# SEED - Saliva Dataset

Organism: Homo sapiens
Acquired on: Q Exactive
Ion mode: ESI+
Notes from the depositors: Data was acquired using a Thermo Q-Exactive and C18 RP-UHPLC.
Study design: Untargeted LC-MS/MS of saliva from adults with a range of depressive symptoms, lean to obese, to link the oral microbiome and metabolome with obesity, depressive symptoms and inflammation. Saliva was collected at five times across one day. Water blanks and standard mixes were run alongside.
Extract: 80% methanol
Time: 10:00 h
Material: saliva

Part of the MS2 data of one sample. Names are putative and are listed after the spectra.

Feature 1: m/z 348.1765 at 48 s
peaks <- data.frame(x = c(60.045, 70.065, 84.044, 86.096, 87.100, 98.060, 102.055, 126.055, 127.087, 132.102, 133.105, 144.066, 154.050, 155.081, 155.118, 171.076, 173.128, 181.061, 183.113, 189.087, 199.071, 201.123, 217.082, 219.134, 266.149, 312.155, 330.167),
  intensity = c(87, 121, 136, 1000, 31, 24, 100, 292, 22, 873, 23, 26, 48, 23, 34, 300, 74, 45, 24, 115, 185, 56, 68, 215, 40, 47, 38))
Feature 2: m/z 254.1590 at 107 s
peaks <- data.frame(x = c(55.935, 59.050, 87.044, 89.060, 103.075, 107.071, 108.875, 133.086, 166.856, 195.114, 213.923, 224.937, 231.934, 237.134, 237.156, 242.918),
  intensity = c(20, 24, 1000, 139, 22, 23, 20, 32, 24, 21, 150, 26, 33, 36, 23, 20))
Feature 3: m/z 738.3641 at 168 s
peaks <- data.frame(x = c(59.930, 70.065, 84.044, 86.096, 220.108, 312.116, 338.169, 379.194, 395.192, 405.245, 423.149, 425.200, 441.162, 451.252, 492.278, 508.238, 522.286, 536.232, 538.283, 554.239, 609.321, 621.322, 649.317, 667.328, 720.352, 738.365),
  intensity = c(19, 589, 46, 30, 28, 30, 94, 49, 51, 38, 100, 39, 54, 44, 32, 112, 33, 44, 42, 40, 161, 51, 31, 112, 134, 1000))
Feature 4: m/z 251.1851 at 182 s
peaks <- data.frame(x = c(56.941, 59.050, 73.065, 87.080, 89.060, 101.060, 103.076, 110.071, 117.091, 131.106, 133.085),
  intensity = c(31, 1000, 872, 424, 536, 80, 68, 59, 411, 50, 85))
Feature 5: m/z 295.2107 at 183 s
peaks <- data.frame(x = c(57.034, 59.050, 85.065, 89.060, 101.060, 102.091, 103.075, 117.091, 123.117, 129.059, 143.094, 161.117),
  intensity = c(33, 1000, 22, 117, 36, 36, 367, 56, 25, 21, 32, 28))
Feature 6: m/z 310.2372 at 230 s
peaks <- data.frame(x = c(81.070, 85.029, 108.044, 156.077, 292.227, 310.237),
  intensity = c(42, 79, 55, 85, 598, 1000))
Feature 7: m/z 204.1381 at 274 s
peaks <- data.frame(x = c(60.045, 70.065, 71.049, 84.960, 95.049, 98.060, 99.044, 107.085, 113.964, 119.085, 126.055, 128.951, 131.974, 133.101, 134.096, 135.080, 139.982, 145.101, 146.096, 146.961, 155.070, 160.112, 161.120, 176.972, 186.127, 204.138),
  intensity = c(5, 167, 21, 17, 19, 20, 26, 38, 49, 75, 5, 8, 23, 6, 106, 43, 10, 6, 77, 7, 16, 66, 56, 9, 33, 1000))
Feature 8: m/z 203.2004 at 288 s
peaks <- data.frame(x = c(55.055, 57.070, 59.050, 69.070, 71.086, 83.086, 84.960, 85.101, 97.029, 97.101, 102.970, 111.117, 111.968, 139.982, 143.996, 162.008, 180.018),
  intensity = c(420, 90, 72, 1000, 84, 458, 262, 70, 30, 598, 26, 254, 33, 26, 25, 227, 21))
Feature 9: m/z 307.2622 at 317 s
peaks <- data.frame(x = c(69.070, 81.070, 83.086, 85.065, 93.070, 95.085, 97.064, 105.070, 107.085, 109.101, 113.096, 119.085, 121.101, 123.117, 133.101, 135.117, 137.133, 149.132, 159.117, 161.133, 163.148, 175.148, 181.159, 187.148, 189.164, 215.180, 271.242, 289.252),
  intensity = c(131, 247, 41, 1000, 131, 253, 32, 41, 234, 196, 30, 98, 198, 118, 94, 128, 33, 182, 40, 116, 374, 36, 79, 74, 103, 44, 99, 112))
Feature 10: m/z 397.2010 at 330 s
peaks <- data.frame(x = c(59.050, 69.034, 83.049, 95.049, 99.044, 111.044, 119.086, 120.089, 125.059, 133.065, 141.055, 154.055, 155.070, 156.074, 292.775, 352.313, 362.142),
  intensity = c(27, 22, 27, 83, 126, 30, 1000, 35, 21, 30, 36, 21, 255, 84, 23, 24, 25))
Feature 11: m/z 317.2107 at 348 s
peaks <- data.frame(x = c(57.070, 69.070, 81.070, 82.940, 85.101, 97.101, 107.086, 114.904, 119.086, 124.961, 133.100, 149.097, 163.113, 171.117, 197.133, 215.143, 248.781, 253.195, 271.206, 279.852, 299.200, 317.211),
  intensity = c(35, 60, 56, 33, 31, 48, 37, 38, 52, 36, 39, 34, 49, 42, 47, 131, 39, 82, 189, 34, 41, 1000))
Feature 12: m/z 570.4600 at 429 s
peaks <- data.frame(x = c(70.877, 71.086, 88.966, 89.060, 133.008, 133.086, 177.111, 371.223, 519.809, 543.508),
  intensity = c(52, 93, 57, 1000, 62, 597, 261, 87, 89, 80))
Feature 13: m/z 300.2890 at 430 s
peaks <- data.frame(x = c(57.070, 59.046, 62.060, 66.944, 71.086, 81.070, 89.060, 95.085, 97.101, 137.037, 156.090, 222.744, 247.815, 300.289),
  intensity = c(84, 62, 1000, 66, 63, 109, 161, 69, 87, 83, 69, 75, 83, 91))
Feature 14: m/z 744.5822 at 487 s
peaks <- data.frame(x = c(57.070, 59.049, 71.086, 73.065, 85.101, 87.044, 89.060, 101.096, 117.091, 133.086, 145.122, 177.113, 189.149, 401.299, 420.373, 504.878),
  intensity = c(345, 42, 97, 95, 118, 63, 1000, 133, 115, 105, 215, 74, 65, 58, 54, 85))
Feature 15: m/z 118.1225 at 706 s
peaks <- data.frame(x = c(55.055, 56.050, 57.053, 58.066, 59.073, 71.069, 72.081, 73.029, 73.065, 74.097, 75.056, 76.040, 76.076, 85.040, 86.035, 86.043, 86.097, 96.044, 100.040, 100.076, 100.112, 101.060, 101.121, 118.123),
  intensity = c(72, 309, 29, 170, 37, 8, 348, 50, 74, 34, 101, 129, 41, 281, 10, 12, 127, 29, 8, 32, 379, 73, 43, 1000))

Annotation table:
1 (348.1765): Likely formula C14H25N3O7 ([M+H]+, ion C14H26N3O7+). Likely class: Polypeptides.
Possible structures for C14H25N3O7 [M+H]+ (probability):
  Glu-Ser-Leu, CC(C)CC(NC(=O)C(CO)NC(=O)C(N)CCC(=O)O)C(=O)O 10%
  Glu-Ser-Ile, CCC(C)C(NC(=O)C(CO)NC(=O)C(N)CCC(=O)O)C(=O)O 4%
  something else 86%
2 (254.1590): Likely formula C10H20O6 ([M+NH4]+, ion C10H24NO6+).
3 (738.3641): Likely formula C31H53N7O12 ([M+Na]+, ion C31H53N7NaO12+).
4 (251.1851): Likely formula C12H26O5 ([M+H]+, ion C12H27O5+). Likely class: Organooxygen compounds.
5 (295.2107): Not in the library, but it fragments like PPG (5) (CC(O)COC(C)COC(C)COC(C)COC(C)CO) offset by -14.0157 = -CH2. Formula C14H30O6, [M+H]+. Likely change: one CH2 fewer (demethylated form or lower homolog).
6 (310.2372): Tentative composition C18H32NO3+.
Possible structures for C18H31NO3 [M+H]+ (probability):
  CCCCCCCCCN(C)CC(O)c1ccc(O)c(O)c1 13%
  12'-hydroxy-8'-multijuguinol, Cc1nc(CCCCCCCC(O)CCCCO)ccc1O 6%
  12'-hydroxy-7'-multijuguinol, Cc1nc(CCCCCCC(O)CCCCCO)ccc1O 4%
  something else 77%
7 (204.1381): Tentative composition C13H18NO+.
8 (203.2004): Likely formula C12H26O2 ([M+H]+, ion C12H27O2+).
9 (307.2622): Ion formula C20H35O2+; adduct and structure open.
10 (397.2010): Ion formula C24H29O5+; adduct and structure open.
Possible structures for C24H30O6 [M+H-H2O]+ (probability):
  Dimethyldibenzylidene sorbitol, Cc1ccc(C2OC3COC(c4ccc(C)c(C)c4)OC3C(C(O)CO)O2)cc1C 21%
  Cc1ccc(C)c(C2OC3COC(c4cc(C)ccc4C)OC3C(C(O)CO)O2)c1 7%
  something else 72%
11 (317.2107): Ion formula C20H29O3+; adduct and structure open.
12 (570.4600): Likely formula C29H60O9 ([M+NH4]+, ion C29H64NO9+).
Possible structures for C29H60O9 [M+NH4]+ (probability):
  CCCCCCCCCCCC(C)OCCOCCOCCOCCOCCOCCOCCOCCO 26%
  CCCCCCCCCCCCCOCCOCCOCCOCCOCCOCCOCCOCCO 14%
  CCCCCCCCCCC(CC)OCCOCCOCCOCCOCCOCCOCCOCCO (in silico) 4%
  CCCCCCC(CCCCCC)OCCOCCOCCOCCOCCOCCOCCOCCO (in silico) 3%
  something else 53%
13 (300.2890): Level 3: NAE 16:0 | C18H37NO2 | [M+H]+.
14 (744.5822): Likely formula C38H78O12 ([M+NH4]+, ion C38H82NO12+). Likely class: Organooxygen compounds.
Possible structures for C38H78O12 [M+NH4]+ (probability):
  CCCCCCCCCCCCOCCOCCOCCOCCOCCOCCOCCOCCOCCOCCOCCOCCCC 48%
  CCCCCCCCCCCCCCCCOCCOCCOCCOCCOCCOCCOCCOCCOCCOCCOCCO 14%
  something else 38%
15 (118.1225): Tentative composition C6H16NO+.
Possible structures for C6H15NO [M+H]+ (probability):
  hexyl(oxido)azanium, CCCCCC[NH2+][O-] 6%
  N-propylpropan-1-amine oxide, CCC[NH+]([O-])CCC 5%
  something else 89%
